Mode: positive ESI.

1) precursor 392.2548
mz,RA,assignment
55.0548,2,
72.0811,42,C4H10N+
86.0965,23,C5H12N+
120.0808,100,C8H10N+
136.0620,3,
146.1175,26,C7H16NO2+
180.1016,4,
185.1645,4,
219.1493,47,C13H19N2O+
233.1650,5,C14H21N2O+
247.1442,14,C14H19N2O2+
293.1858,11,C16H25N2O3+ loss of C5H9NO
383.1600,2,
Annotation: Ion C21H34N3O4+, likely [M+H]+ of C21H33N3O4; structure open. Retention 227 s.

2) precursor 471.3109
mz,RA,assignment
93.0699,43,C7H9+
95.0856,53,C7H11+
99.0805,58,
105.0700,35,C8H9+
107.0855,92,C8H11+
109.1013,31,C8H13+
119.0857,56,C9H11+
121.1011,44,
133.1012,50,
135.0802,34,C9H11O+
145.1012,50,C11H13+
147.1167,47,
157.1012,48,C12H13+
159.1168,64,C12H15+
161.0961,42,C11H13O+
161.1327,33,C12H17+
171.1170,46,C13H15+
173.1326,75,C13H17+
175.1118,31,C12H15O+
185.1325,36,C14H17+
187.1116,31,C13H15O+
187.1481,31,C14H19+
189.1269,32,C13H17O+
197.1323,31,C15H17+
399.2535,32,
405.2782,32,
453.3007,40,
471.3143,100,C29H43O5+ precursor
Annotation: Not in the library, but it fragments like 11-Anhydro-16-oxoalisol A (CC(CC(O)C(O)C(C)(C)O)C1=C2C=CC3C4(C)CCC(=O)C(C)(C)C4CCC3(C)C2(C)CC1=O) offset by -16.0313 = -CH4. Likely C29H42O5, observed as [M+H]+. The formula is firmer than the structure. Retention 228 s.

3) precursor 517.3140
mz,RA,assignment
81.0700,13,C6H9+
93.0699,17,C7H9+
95.0856,16,C7H11+
105.0700,18,C8H9+
107.0856,23,C8H11+
119.0857,32,C9H11+
121.1012,16,
131.0856,17,C10H11+
133.1012,14,
145.1013,24,C11H13+
147.1167,16,
157.1011,12,C12H13+
159.1169,20,C12H15+
161.0960,13,C11H13O+
161.1330,12,C12H17+
171.1170,14,C13H15+
173.1325,34,C13H17+
175.1480,12,C13H19+
185.1325,17,C14H17+
187.1479,16,C14H19+
189.1273,12,C13H17O+
191.1432,20,C13H19O+
201.1275,14,C14H17O+
203.1431,18,C14H19O+
205.1218,13,C13H17O2+
215.1427,13,C15H19O+
499.3071,13,C30H43O6+ loss of H2O
517.3188,100,C30H45O7+ precursor
Annotation: Ion C30H45O7+, likely [M+H]+ of C30H44O7; structure open. Retention 230 s.

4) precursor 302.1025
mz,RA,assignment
79.0545,2,
103.0542,20,C8H7+
107.0491,10,C7H7O+
131.0491,22,C9H7O+
134.0598,4,C8H8NO+
136.0393,5,C7H6NO2+
149.0598,5,C9H9O2+
152.0342,3,
153.0421,3,
154.0502,2,
160.0394,5,C9H6NO2+
164.0341,5,C8H6NO3+
166.0498,2,
178.0499,2,
212.1074,3,
238.0864,6,C15H12NO2+ loss of CH2O2 + H2O
256.0969,100,C15H14NO3+ loss of CH2O2
302.1025,8,C16H16NO5+ precursor
Annotation: Ion C16H16NO5+, likely [M+H]+ of C16H15NO5; structure open. Retention 232 s.
Candidates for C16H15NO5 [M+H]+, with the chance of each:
- O=C(O)c1ccc(O)c(NC(Cc2ccccc2)C(=O)O)c1 (0.14)
- not listed (0.86)

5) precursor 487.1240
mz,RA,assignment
57.0340,9,C3H5O+
71.0495,61,C4H7O+
85.0286,82,C4H5O2+
86.0965,7,
95.0855,7,C7H11+
97.0649,6,C6H9O+
107.0855,11,C8H11+
113.0597,11,C6H9O2+
119.0855,8,C9H11+
121.1011,7,
129.0547,12,C6H9O3+
145.1011,6,C11H13+
157.1013,7,C12H13+
159.1169,8,C12H15+
173.1325,9,C13H17+
185.1325,8,C14H17+
201.1269,6,C14H17O+
203.1429,7,
283.0606,12,C16H11O5+
295.0601,15,C17H11O5+
297.0760,19,C17H13O5+
307.0607,14,C18H11O5+
313.0708,32,C17H13O6+
323.0551,40,C18H11O6+
325.0708,98,C18H13O6+
341.0656,100,C18H13O7+
343.0815,27,C18H15O7+
469.2929,9,
Annotation: Composition C24H23O11+; not identified further. Retention 232 s.

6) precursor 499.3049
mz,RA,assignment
81.0701,26,C6H9+
95.0856,37,C7H11+
105.0699,41,C8H9+
107.0854,56,C8H11+
109.1013,26,C8H13+
119.0855,61,C9H11+
121.1012,43,
131.0855,31,C10H11+
133.1015,40,
145.1010,46,C11H13+
147.1169,32,
157.1012,29,C12H13+
159.1168,46,C12H15+
161.1328,42,C12H17+
171.1165,29,C13H15+
173.1325,67,C13H17+
185.1325,30,C14H17+
187.1114,32,C13H15O+
187.1480,33,C14H19+
189.1270,32,C13H17O+
201.1274,42,C14H17O+
203.1434,30,C14H19O+
219.1742,25,C15H23O+
231.1377,29,C15H19O2+
247.1335,25,C15H19O3+
279.1230,33,C15H19O5+
481.2953,25,C30H41O5+ loss of H2O
499.3078,100,C30H43O6+ precursor
Annotation: Composition C30H43O6+; not identified further. Retention 235 s.

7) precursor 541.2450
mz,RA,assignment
86.0965,3,
107.0855,3,
119.0855,3,
122.0964,7,C8H12N+
138.0548,10,C7H8NO2+
144.0810,5,C10H10N+
170.0600,2,
187.0859,7,C11H11N2O+
196.1342,2,
199.0863,3,
208.1334,8,C12H18NO2+
302.1308,2,
331.1076,13,C20H15N2O3+
334.1193,3,
346.1173,3,
348.1348,12,C20H18N3O3+
374.1509,4,
379.1268,2,
386.1524,4,
424.1656,12,C26H22N3O3+
463.2101,9,
485.1824,7,C27H25N4O5+ loss of C4H8
495.2388,100,C30H31N4O3+ loss of CH2O2
523.2341,55,C31H31N4O4+ loss of H2O
541.2380,23,
Annotation: Ion C31H33N4O5+, likely [M+H]+ of C31H32N4O5; structure open. Retention 235 s.

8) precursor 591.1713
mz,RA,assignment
71.0494,6,C4H7O+
85.0285,7,C4H5O2+
271.0604,2,
283.0599,20,C16H11O5+
295.0597,7,C17H11O5+
297.0762,3,
299.0552,7,C16H11O6+
311.0554,14,C17H11O6+
313.0706,100,C17H13O6+
321.0745,2,
323.0561,8,C18H11O6+
325.0699,5,C18H13O6+
327.0868,3,
339.0505,2,
341.0664,4,
349.0699,2,
353.0656,2,
367.0807,4,C20H15O7+
369.0607,7,C19H13O8+
385.0923,12,C20H17O8+
395.0766,10,C21H15O8+
409.0922,2,
413.0866,23,C21H17O9+
427.1036,5,C22H19O9+
445.1126,42,C22H21O10+
Annotation: Ion C28H31O14+, likely [M+H]+ of C28H30O14; structure open. Retention 236 s.

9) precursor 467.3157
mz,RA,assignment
81.0701,35,C6H9+
93.0700,42,C7H9+
95.0857,56,C7H11+
99.0806,40,C6H11O+
105.0700,43,C8H9+
107.0855,100,C8H11+
109.1013,46,C8H13+
119.0856,80,C9H11+
121.1012,51,
131.0856,34,C10H11+
133.1012,47,
135.1168,35,
145.1011,56,C11H13+
147.1168,49,
157.1010,42,C12H13+
159.1168,53,C12H15+
171.1166,41,C13H15+
173.1325,65,C13H17+
185.1323,54,C14H17+
187.1479,49,C14H19+
197.1327,33,C15H17+
199.1480,46,C15H19+
251.1795,35,C19H23+
281.1899,39,C20H25O+
349.2532,35,C25H33O+
403.3014,46,
421.3118,74,C29H41O2+ loss of CH2O2
467.3143,41,C30H43O4+ precursor
Annotation: Composition C30H43O4+; not identified further. Retention 237 s.

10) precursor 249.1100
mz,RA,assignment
67.0546,11,C5H7+
79.0545,11,C6H7+
81.0337,11,C5H5O+
81.0701,13,C6H9+
91.0543,7,C7H7+
93.0699,15,C7H9+
95.0491,23,C6H7O+
95.0855,12,C7H11+
105.0699,11,C8H9+
107.0491,15,C7H7O+
107.0856,17,C8H11+
113.0597,37,C6H9O2+
119.0855,18,C9H11+
121.0648,10,C8H9O+
121.1011,15,
131.0857,7,C10H11+
133.1011,9,
135.1170,7,
137.0234,100,C7H5O3+
145.1012,8,C11H13+
147.1168,8,
165.0184,18,
185.1328,10,
203.1431,16,
205.0495,10,
207.0651,10,
231.1381,9,
249.1099,26,C12H18NaO4+ precursor
Annotation: Composition C12H18NaO4+; not identified further. Another ion of the same compound would help confirm this. Retention 237 s.

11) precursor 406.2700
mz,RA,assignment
69.0703,2,
86.0965,100,C5H12N+
120.0808,67,C8H10N+
146.1175,22,C7H16NO2+
180.1020,8,C10H14NO2+
199.1804,14,C11H23N2O+
227.1757,3,
233.1650,32,C14H21N2O+
261.1599,10,C15H21N2O2+
293.1859,10,C16H25N2O3+
Annotation: Ion C22H36N3O4+, likely [M+H]+ of C22H35N3O4; structure open. Retention 238 s.
Candidates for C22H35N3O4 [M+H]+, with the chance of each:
- COC(=O)C(Cc1ccccc1)NC(=O)C(CC(C)C)NC(=O)C(N)CC(C)C (in silico) (0.19)
- not listed (0.81)

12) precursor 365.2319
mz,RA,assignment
57.0340,27,C3H5O+
67.0546,25,C5H7+
79.0545,18,C6H7+
81.0701,31,C6H9+
85.0649,27,C5H9O+
93.0699,27,C7H9+
95.0492,39,C6H7O+
95.0855,25,C7H11+
99.0804,65,C6H11O+
105.0698,20,C8H9+
107.0855,23,C8H11+
109.0648,43,C7H9O+
109.1012,16,C8H13+
113.0597,100,C6H9O2+
119.0855,25,C9H11+
121.1012,18,
131.0855,19,C10H11+
133.1012,20,
135.0805,43,C9H11O+
144.0445,23,
145.1011,20,C11H13+
161.0961,20,C11H13O+
189.0910,17,C12H13O2+
273.1846,36,C18H25O2+ loss of C3H8O3
291.1957,22,C18H27O3+ loss of C3H6O2
337.1552,15,
347.1827,18,
365.2346,26,C21H33O5+ precursor
Annotation: Composition C21H33O5+; not identified further. Retention 241 s.

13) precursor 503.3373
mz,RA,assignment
93.0699,50,C7H9+
95.0855,61,C7H11+
99.0805,53,C6H11O+
107.0855,100,C8H11+
119.0856,87,C9H11+
121.1013,61,
131.0856,49,C10H11+
133.1012,60,
135.1168,51,
145.1012,79,C11H13+
147.1169,94,
159.1169,78,C12H15+
161.1325,51,C12H17+
171.1168,47,C13H15+
173.1325,98,C13H17+
175.1483,47,C13H19+
183.1168,50,C14H15+
185.1326,90,C14H17+
187.1481,86,C14H19+
199.1481,57,C15H19+
201.1639,55,C15H21+
203.1431,98,C14H19O+
269.1897,48,C19H25O+
299.2005,51,C20H27O2+
403.3021,48,
421.3110,74,C29H41O2+ loss of CH6O4
439.3214,56,C29H43O3+ loss of CH2O2 + H2O
457.3326,70,C29H45O4+ loss of CH2O2
Annotation: Ion C30H47O6+, likely [M+H]+ of C30H46O6; structure open. Retention 242 s.

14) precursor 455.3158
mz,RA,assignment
93.0699,46,C7H9+
95.0855,28,C7H11+
99.0805,27,C6H11O+
105.0699,27,C8H9+
107.0855,100,C8H11+
119.0856,45,C9H11+
121.1011,29,
131.0855,27,C10H11+
133.1011,37,
135.0804,24,C9H11O+
135.1167,22,
145.1011,37,C11H13+
147.1168,55,
157.1011,29,C12H13+
159.1168,43,C12H15+
161.1325,33,C12H17+
171.1168,29,C13H15+
173.1324,50,C13H17+
183.1167,24,C14H15+
185.1325,28,C14H17+
187.1479,25,C14H19+
189.1274,21,C13H17O+
199.1479,35,C15H19+
267.1745,33,C19H23O+
315.1953,65,C20H27O3+
383.2582,85,C25H35O3+ loss of C4H8O
437.3067,27,C29H41O3+ loss of H2O
455.3177,44,C29H43O4+ precursor
Annotation: Composition C29H43O4+; not identified further. Retention 242 s.

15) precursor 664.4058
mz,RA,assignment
69.0338,14,C4H5O+
81.0337,59,C5H5O+
85.0287,8,C4H5O2+
95.0858,10,C7H11+
99.0442,12,C5H7O2+
107.0854,10,C8H11+
110.0603,7,C6H8NO+
111.0439,9,C6H7O2+
119.0856,13,C9H11+
121.1009,10,
122.0964,10,C8H12N+
133.1011,12,
144.0652,10,C6H10NO3+
145.1011,14,C11H13+
147.1164,11,
157.1015,7,C12H13+
159.1164,10,C12H15+
173.1326,11,C13H17+
175.1485,10,C13H19+
187.1480,20,C14H19+
199.1480,9,C15H19+
201.1640,8,C15H21+
204.1024,9,C12H14NO2+
502.3517,14,C30H48NO5+
580.3640,7,C35H50NO6+ loss of CH8O4
628.3839,57,C36H54NO8+ loss of 2 H2O
646.3939,74,C36H56NO9+ loss of H2O
664.4053,100,C36H58NO10+ precursor
Annotation: Composition C36H58NO10+; not identified further. Retention 242 s.

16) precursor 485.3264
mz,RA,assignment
81.0700,48,C6H9+
93.0700,52,C7H9+
95.0856,68,C7H11+
99.0806,48,
105.0698,45,C8H9+
107.0856,100,C8H11+
109.1013,41,C8H13+
119.0856,95,C9H11+
121.1010,57,
131.0854,40,C10H11+
133.1011,57,
135.1170,35,
145.1012,65,C11H13+
147.1167,60,
157.1012,41,C12H13+
159.1170,79,C12H15+
161.1326,42,C12H17+
171.1171,43,C13H15+
173.1327,77,C13H17+
175.1486,36,C13H19+
183.1171,39,C14H15+
185.1325,48,C14H17+
187.1483,60,C14H19+
199.1483,45,C15H19+
201.1637,56,C15H21+
299.2005,35,
421.3127,47,
439.3246,41,
Annotation: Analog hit: Alisol F 24-acetate | CC(=O)OC(C1CC(C)C2=C3CC(O)C4C5(C)CCC(=O)C(C)(C)C5CCC4(C)C3(C)CC2O1)C(C)(C)O | [M+H-H2O]+ | delta -28.0313 | -C2H4. Ion formula C30H45O5+. The formula is firmer than the structure. Retention 243 s.

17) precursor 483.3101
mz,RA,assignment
93.0698,40,C7H9+
95.0855,68,C7H11+
105.0699,55,C8H9+
107.0855,79,C8H11+
119.0855,89,C9H11+
121.1012,66,
131.0855,36,C10H11+
133.1012,67,
135.1169,34,
145.1011,76,C11H13+
147.1169,45,
157.1010,50,C12H13+
159.1170,65,C12H15+
161.1325,34,C12H17+
171.1167,40,C13H15+
173.1327,83,C13H17+
175.1482,47,C13H19+
185.1325,51,
187.1481,82,C14H19+
199.1479,35,C15H19+
203.1429,47,C14H19O+
215.1430,42,C15H19O+
231.1382,65,C15H19O2+
233.1536,81,
419.2971,50,
437.3074,55,
465.3012,80,C30H41O4+ loss of H2O
483.3157,100,C30H43O5+ precursor
Annotation: Level 3: related to the [M+H]+ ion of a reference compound, CC1(C(=O)O)CCC2(C)CCC3(C)C(=C2C1)CC(=O)C1C2(C)CCC(=O)C(C)(C)C2CCC13C, with +O -H2 (+13.9793 Da). Likely C30H42O5, observed as [M+H]+. Treat the relationship as a lead only. Retention 243 s.

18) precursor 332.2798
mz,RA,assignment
56.0500,2,
60.0449,100,C2H6NO+
67.0546,5,C5H7+
69.0703,3,
74.0603,3,
79.0545,3,
81.0701,9,C6H9+
90.0550,2,
91.0543,2,
93.0700,5,C7H9+
94.0652,2,
95.0856,7,C7H11+
107.0856,4,
109.1011,4,C8H13+
119.0854,2,
121.1012,4,
135.1166,3,
260.2372,4,
278.2478,12,C18H32NO+ loss of 3 H2O
296.2585,16,C18H34NO2+ loss of 2 H2O
314.2690,18,C18H36NO3+ loss of H2O
332.2795,56,C18H38NO4+ precursor
Annotation: Ion C18H38NO4+, likely [M+H]+ of C18H37NO4; structure open. Retention 243 s.
Candidates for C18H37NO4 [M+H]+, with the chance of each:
- OCC(O)CCCCCCCCCCC1CCC(O)C(CO)N1 (0.14)
- not listed (0.86)

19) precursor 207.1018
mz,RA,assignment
67.0546,7,C5H7+
69.0702,9,C5H9+
79.0544,9,C6H7+
81.0337,26,C5H5O+
81.0700,7,C6H9+
91.0543,15,C7H7+
93.0699,7,C7H9+
95.0492,7,C6H7O+
95.0855,4,C7H11+
97.0648,5,C6H9O+
105.0699,24,C8H9+
107.0855,5,C8H11+
109.0284,100,C6H5O2+ loss of C6H10O
111.0440,8,C6H7O2+ loss of C6H8O
119.0856,6,C9H11+ loss of C3H4O3
123.0440,14,C7H7O2+ loss of C5H8O
125.0233,16,C6H5O3+ loss of C6H10
128.0621,4,
133.0648,4,C9H9O+ loss of C3H6O2
133.1011,30,
143.0855,12,C11H11+ loss of CH2O2 + H2O
151.0390,20,C8H7O3+ loss of C4H8
151.1117,13,C10H15O+ loss of C2O2
161.0961,28,C11H13O+ loss of CH2O2
177.0910,4,
179.1066,13,C11H15O2+ loss of CO
189.0909,9,C12H13O2+ loss of H2O
207.1015,35,C12H15O3+ precursor
Annotation: Composition C12H15O3+; not identified further. Retention 244 s.

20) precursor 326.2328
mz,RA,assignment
55.0184,4,C3H3O+
55.0548,5,C4H7+
69.0702,3,
71.0495,9,C4H7O+
79.0545,7,C6H7+
81.0701,7,C6H9+
84.0446,5,C4H6NO+
95.0856,15,C7H11+
97.1013,7,C7H13+
105.0699,4,C8H9+
107.0855,12,C8H11+
121.0649,5,C8H9O+
122.0965,8,C8H12N+
123.0805,7,C8H11O+
124.1121,9,C8H14N+
125.0961,18,C8H13O+
133.0649,8,C9H9O+
140.1070,11,C8H14NO+
141.1273,5,C9H17O+
150.0914,13,C9H12NO+
151.0755,13,C9H11O2+
154.1227,65,C9H16NO+
168.1020,39,C9H14NO2+
186.1125,100,C9H16NO3+
245.1900,8,C17H25O+ loss of CH7NO3
291.1955,11,C18H27O3+ loss of H2O + NH3
308.2223,6,C18H30NO3+ loss of H2O
326.2331,19,C18H32NO4+ precursor
Annotation: Ion C18H32NO4+, likely [M+H]+ of C18H31NO4; structure open. Retention 245 s.

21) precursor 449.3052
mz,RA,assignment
81.0701,20,C6H9+
93.0700,21,C7H9+
95.0855,37,C7H11+
105.0700,22,C8H9+
107.0855,39,C8H11+
109.1012,22,C8H13+
119.0856,47,C9H11+
121.1011,33,
133.1012,31,
136.0618,28,
145.1011,44,C11H13+
147.1167,27,
157.1013,20,C12H13+
159.1169,40,C12H15+
161.1325,23,C12H17+
171.1168,29,C13H15+
173.1325,39,C13H17+
175.1481,25,
185.1324,29,C14H17+
187.1481,35,C14H19+
197.1323,20,C15H17+
199.1480,33,
201.1637,26,C15H21+
213.1637,20,
251.1793,18,C19H23+
403.2995,54,C29H39O+ loss of CH2O2
431.2948,23,C30H39O2+ loss of H2O
449.3055,100,C30H41O3+ precursor
Annotation: Level 3: related to the [M+H-2H2O]+ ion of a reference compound, CC(C)=CC1CC(C2CCC3(C)C4=CCC5C(C)(C)C(O)CCC5(C)C4CC(C=O)=C23)C(O)O1, with +O (+15.9949 Da). That gives C30H41O3+. The scaffold is a hypothesis. Retention 247 s.

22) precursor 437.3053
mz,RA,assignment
81.0701,34,C6H9+
93.0700,29,C7H9+
95.0855,54,
105.0699,31,C8H9+
107.0855,53,C8H11+
109.1012,37,C8H13+
119.0856,83,C9H11+
121.1011,45,
131.0856,28,C10H11+
133.1012,50,
135.1168,28,
145.1012,66,C11H13+
147.1168,35,
159.1170,53,C12H15+
161.0965,28,C11H13O+
161.1325,42,C12H17+
171.1167,31,C13H15+
173.1325,62,C13H17+
175.1482,55,C13H19+
185.1326,48,C14H17+
187.1482,85,C14H19+
199.1481,52,C15H19+
201.1638,77,C15H21+
203.1429,31,C14H19O+
215.1435,28,C15H19O+
391.2997,82,C28H39O+ loss of CH2O2
419.2939,32,
437.3054,100,C29H41O3+ precursor
Annotation: Level 3: related to the [M+H-H2O]+ ion of a known compound, C=C(C)C1CCC2(C(=O)O)CCC3(C)C(CCC4C5(C)CCC(=O)C(C)(C)C5C(O)CC43C)C12, with -CH4 (-16.0313 Da). That gives C29H41O3+. Treat the relationship as a lead only. Retention 248 s.

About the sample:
Source given for the study: environmental samples
Mass spectrometer: Q Exactive
This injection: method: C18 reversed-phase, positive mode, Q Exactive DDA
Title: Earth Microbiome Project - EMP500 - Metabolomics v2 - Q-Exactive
